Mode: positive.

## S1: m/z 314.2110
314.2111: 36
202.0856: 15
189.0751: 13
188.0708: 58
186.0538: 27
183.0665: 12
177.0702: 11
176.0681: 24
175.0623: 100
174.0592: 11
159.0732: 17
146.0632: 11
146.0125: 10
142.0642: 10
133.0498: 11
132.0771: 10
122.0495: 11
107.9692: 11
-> Ion C20H28NO2+, likely [M+H]+ of C20H27NO2; structure open. Likely class: Quinolines and derivatives. (p = 0.97). Retention 11.8 min.
Chance of each structure for C20H27NO2 [M+H]+: 0.37 1-hydroxy-2-[(Z)-undec-4-enyl]quinolin-4-one, CCCCCCC=CCCCc1cc(=O)c2ccccc2n1O | 0.04 2-((Z)-undec-4'-enyl)-4-hydroxyquinoline N-oxide, CCCCCCC=CCCCc1cc(O)c2ccccc2[n+]1[O-] | 0.59 something else

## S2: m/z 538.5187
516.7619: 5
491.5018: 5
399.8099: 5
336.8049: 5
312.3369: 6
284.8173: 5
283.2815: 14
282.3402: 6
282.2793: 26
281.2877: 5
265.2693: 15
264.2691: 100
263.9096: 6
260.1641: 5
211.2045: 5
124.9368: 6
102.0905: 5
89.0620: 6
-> Fragments are those of a ceramide. Mass fits Cer 18:1;O2/16:0, C34H67NO3, as [M+H]+. Double-bond positions are not determined. Retention 12.5 min.

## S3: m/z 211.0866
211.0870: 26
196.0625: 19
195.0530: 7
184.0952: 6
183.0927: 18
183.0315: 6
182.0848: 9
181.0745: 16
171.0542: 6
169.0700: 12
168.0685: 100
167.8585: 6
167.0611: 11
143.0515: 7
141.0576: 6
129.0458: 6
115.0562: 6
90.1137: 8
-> Formula C13H10N2O, ion [M+H]+. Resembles Pyocyanin (Cn1c2cccc(=O)c-2nc2ccccc21) but not peak for peak; possibly an isomer. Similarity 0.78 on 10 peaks. Retention 2.1 min.

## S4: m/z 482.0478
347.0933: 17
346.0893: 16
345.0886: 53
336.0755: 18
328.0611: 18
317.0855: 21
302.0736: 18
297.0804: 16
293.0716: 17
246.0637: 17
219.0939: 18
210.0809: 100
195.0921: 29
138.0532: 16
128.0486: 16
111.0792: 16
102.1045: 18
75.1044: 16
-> No annotation. Retention 4.4 min.

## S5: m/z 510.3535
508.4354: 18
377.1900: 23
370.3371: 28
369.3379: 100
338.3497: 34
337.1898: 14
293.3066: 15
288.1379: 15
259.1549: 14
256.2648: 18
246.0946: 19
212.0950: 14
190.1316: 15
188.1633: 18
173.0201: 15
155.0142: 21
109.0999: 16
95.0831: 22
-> Lipid: LPE 20:0 (C25H52NO7P, [M+H]+). The spectrum gives chain length, not branching or attachment site. Retention 8.1 min.

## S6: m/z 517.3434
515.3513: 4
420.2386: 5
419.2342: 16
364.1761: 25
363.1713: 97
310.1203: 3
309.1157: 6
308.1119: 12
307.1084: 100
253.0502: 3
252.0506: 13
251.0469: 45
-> Ion C31H50O4P+, likely [M+H]+ of C31H49O4P; structure open. Likely class: Organic phosphoric acids and derivatives. (p = 0.93). Retention 10.4 min.
Chance of each structure for C31H49O4P [M+H]+: 0.14 CC(C)OP(=O)(Oc1ccc(C(C)(C)C)cc1C(C)(C)C)Oc1ccc(C(C)(C)C)cc1C(C)(C)C (in silico) | 0.06 CCCOP(=O)(Oc1ccc(C(C)(C)C)cc1C(C)(C)C)Oc1ccc(C(C)(C)C)cc1C(C)(C)C (in silico) | 0.80 something else

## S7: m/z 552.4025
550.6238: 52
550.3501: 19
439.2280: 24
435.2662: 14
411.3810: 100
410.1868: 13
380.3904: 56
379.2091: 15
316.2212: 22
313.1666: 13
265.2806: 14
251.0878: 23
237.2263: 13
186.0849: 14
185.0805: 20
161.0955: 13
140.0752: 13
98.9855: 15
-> Fragments are those of a lysophosphatidylethanolamine. Mass fits LPE 23:0, C28H58NO7P, as [M+H]+. The spectrum gives chain length, not branching or attachment site. Retention 9.3 min.

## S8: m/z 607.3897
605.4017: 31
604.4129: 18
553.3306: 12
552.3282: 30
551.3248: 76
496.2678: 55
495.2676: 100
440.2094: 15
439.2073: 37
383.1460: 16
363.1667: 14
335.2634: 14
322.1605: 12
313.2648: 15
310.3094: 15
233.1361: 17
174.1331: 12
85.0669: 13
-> No annotation. Retention 10.2 min.

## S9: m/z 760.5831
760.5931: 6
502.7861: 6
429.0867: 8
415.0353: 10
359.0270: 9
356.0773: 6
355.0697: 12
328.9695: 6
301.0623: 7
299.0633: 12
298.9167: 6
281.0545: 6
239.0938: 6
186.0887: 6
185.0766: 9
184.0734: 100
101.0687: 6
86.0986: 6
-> [M+H]+ of PC 34:1, C42H82NO8P (rule-based lipid annotation). Sum composition; the individual chains are not resolved. Retention 11.7 min.

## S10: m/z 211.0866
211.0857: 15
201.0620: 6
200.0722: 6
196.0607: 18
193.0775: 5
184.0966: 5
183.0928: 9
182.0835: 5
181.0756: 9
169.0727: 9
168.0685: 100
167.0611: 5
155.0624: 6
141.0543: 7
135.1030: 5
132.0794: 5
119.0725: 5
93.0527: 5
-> Ion C13H11N2O+, likely [M+H]+ of C13H10N2O; structure open. (p = 0.95). Retention 1.6 min.
Chance of each structure: 0.20 Pyocyanin, C[n+]1c2ccccc2nc2c([O-])cccc21 as [M+H]+ | 0.09 1-Methoxyphenazine, COc1cccc2nc3ccccc3nc12 as [M+H]+ | 0.07 C[n+]1c2ccccc2nc2cc(O)ccc21 as [M]+ | 0.64 something else

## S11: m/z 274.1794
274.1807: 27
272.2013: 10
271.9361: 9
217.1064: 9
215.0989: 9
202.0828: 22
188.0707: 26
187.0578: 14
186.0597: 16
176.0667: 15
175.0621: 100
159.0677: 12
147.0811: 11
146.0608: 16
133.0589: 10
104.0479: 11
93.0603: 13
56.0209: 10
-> Ion C17H24NO2+, likely [M+H]+ of C17H23NO2; structure open. (p = 0.97). Retention 8.2 min.
Chance of each structure for C17H23NO2 [M+H]+: 0.07 1-hydroxy-2-octylquinolin-4-one, CCCCCCCCc1cc(=O)c2ccccc2n1O | 0.05 3-hydroxy-2-octyl-1H-quinolin-4-one, CCCCCCCCc1nc2ccccc2c(O)c1O (in silico) | 0.88 something else

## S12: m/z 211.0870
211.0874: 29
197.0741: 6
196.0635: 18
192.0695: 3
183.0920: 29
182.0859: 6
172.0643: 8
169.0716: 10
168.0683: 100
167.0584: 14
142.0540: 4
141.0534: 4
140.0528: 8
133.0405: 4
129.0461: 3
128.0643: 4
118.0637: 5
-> Neutral formula C13H10N2O ([M+H]+); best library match Pyocyanin, SMILES Cn1c2cccc(=O)c-2nc2ccccc21. Class: Organoheterocyclic compounds > Diazanaphthalenes. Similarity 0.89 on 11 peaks. Retention 0.9 min.

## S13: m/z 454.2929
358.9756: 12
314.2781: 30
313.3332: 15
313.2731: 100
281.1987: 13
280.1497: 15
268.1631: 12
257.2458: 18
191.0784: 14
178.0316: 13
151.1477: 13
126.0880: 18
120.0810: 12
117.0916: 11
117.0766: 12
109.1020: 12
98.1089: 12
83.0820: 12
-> Fragments are those of a lysophosphatidylethanolamine. Mass fits LPE 16:0, C21H44NO7P, as [M+H]+. Retention 6.6 min.

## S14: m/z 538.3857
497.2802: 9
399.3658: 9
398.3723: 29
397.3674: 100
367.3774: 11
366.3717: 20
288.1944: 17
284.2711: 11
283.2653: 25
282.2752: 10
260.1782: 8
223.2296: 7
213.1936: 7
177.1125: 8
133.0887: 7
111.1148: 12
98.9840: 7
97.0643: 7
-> Level 3: LPE 22:0 | C27H56NO7P | [M+H]+. Branching and the place of the chain on the backbone are not determined. Retention 8.9 min.

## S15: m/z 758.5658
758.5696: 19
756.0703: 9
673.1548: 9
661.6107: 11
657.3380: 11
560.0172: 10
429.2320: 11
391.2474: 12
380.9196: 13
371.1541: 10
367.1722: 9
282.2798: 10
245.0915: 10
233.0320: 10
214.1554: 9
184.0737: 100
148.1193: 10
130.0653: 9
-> PC 34:2, C42H80NO8P, [M+H]+; phosphatidylcholine by its class-specific fragments. Only the total of carbons and double bonds is known. Retention 6.7 min.

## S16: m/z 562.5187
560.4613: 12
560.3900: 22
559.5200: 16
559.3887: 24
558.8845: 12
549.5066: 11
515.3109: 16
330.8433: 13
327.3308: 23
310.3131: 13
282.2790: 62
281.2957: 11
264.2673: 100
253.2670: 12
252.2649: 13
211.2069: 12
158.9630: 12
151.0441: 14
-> Level 3: Cer 18:1;O2/18:2 | C36H67NO3 | [M+H]+. Double-bond positions are not determined. Retention 11.6 min.

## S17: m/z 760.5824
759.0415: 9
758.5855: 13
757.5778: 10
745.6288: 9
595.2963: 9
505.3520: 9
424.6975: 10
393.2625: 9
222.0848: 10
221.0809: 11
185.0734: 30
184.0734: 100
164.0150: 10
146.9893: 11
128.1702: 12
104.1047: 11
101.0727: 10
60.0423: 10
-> Fragments are those of a phosphatidylcholine. Mass fits PC 34:1, C42H82NO8P, as [M+H]+. Retention 12.0 min.

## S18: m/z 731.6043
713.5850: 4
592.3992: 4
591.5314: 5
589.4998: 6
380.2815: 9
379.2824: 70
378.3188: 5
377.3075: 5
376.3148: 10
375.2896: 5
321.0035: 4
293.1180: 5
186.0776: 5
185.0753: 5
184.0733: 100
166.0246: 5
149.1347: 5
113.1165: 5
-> [M+H]+ of SM 36:1;O2, C41H83N2O6P (rule-based lipid annotation). Sum composition; the individual chains are not resolved. Retention 8.7 min.

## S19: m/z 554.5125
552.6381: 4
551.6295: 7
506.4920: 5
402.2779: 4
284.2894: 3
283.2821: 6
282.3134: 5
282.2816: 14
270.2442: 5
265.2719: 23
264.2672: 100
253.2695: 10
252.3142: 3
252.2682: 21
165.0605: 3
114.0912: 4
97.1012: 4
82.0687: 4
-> Ion C34H68NO4+, likely [M+H]+ of C34H67NO4; structure open. (p = 0.94). Retention 11.8 min.

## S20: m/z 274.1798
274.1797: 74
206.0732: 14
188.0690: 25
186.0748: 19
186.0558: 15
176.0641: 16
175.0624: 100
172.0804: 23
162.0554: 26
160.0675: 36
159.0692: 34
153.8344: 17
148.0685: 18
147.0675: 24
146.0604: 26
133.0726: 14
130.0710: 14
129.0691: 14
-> Ion C17H24NO2+, likely [M+H]+ of C17H23NO2; structure open. (p = 0.93). Retention 7.5 min.
Chance of each structure for C17H23NO2 [M+H]+: 0.05 3-hydroxy-2-octyl-1H-quinolin-4-one, CCCCCCCCc1nc2ccccc2c(O)c1O (in silico) | 0.05 2-heptyl-1-methoxy-4(1H)-quinolinone, CCCCCCCc1cc(=O)c2ccccc2n1OC | 0.04 1-hydroxy-2-octylquinolin-4-one, CCCCCCCCc1cc(=O)c2ccccc2n1O | 0.86 something else

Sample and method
Species named by the depositors: Homo sapiens
Acquired on: maXis
Preparation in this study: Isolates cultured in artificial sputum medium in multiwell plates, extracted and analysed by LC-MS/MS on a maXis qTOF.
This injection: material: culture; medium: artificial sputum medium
Project: CF Strains ASM Media
